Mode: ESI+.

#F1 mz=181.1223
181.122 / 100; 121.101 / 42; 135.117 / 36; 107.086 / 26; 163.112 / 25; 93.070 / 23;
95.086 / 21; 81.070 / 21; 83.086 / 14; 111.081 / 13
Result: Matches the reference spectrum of Dihydroactinidiolide. Formula C11H16O2, ion [M+H]+, structure CC1(C)CCCC2(C)OC(=O)C=C12. Retention time: 10.8 min.
Peak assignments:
  m/z 181.122 C11H17O2+ (precursor)
  m/z 163.112 C11H15O+ (H2O lost)
  m/z 135.117 C10H15+ (CH2O2 lost)
  m/z 121.101 C9H13+ (C2H4O2 lost)
  m/z 107.086 C8H11+ (C3H6O2 lost)
  m/z 95.086 C7H11+ (C4H6O2 lost)
  m/z 93.070 C7H9+ (C4H8O2 lost)
  m/z 83.086 C6H11+ (C5H6O2 lost)
  m/z 81.070 C6H9+

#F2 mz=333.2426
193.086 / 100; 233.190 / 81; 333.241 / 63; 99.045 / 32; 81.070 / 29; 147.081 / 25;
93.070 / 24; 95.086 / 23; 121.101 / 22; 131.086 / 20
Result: Unassigned. Retention time: 12.0 min.

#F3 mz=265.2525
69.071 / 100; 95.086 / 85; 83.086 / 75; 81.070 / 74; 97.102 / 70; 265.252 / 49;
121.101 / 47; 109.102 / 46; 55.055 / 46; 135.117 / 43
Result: The ion is C18H33O+. Retention time: 11.0 min.
Peak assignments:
  m/z 265.252 C18H33O+ (precursor)
  m/z 135.117 C10H15+
  m/z 121.101 C9H13+
  m/z 109.102 C8H13+
  m/z 97.102 C7H13+
  m/z 95.086 C7H11+
  m/z 83.086 C6H11+
  m/z 81.070 C6H9+
  m/z 69.071 C5H9+
  m/z 55.055 C4H7+

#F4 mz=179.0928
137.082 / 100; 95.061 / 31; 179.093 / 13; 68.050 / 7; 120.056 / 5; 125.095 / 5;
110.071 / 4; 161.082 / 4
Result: The ion is C8H11N4O+. Retention time: 16.4 min.
Peak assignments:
  m/z 179.093 C8H11N4O+ (precursor)
  m/z 137.082 C6H9N4+ (C2H2O lost)
  m/z 120.056 C6H6N3+ (C2H5NO lost)
  m/z 95.061 C5H7N2+ (C3H4N2O lost)
  m/z 68.050 C4H6N+

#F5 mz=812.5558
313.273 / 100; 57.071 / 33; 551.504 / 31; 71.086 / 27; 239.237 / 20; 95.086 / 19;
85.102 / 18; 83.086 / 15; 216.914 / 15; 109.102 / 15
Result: Head-group and chain ions give sulfoquinovosyldiacylglycerol: SQDG 16:0_16:0, C41H78O12S, [M+NH4]+. Retention time: 12.4 min.
Peak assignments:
  m/z 551.504 C35H67O4+
  m/z 239.237 C16H31O+
  m/z 109.102 C8H13+
  m/z 95.086 C7H11+
  m/z 85.102 C6H13+
  m/z 83.086 C6H11+
  m/z 71.086 C5H11+
  m/z 57.071 C4H9+

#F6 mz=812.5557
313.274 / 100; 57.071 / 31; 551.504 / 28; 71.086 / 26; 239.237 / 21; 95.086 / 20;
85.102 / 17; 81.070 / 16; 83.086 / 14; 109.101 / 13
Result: Fragments are those of a sulfoquinovosyldiacylglycerol. Mass fits SQDG 16:0_16:0, C41H78O12S, as [M+NH4]+. Retention time: 12.7 min.
Peak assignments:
  m/z 551.504 C35H67O4+
  m/z 239.237 C16H31O+
  m/z 109.101 C8H13+
  m/z 95.086 C7H11+
  m/z 85.102 C6H13+
  m/z 83.086 C6H11+
  m/z 81.070 C6H9+
  m/z 71.086 C5H11+
  m/z 57.071 C4H9+

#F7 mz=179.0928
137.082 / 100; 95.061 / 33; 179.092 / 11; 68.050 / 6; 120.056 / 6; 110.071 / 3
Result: The ion is C8H11N4O+. Retention time: 16.8 min.
Peak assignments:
  m/z 179.092 C8H11N4O+ (precursor)
  m/z 137.082 C6H9N4+ (C2H2O lost)
  m/z 120.056 C6H6N3+ (C2H5NO lost)
  m/z 95.061 C5H7N2+ (C3H4N2O lost)
  m/z 68.050 C4H6N+

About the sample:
Species: Chlorogloeopsis fritschii PCC 6912
Mass spectrometer: Q Exactive HF
Preparation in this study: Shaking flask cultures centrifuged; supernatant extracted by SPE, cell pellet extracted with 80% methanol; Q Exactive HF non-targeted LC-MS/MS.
Material: culture supernatant
Setting: shaking flask culture
Extract: solid phase extraction
Project: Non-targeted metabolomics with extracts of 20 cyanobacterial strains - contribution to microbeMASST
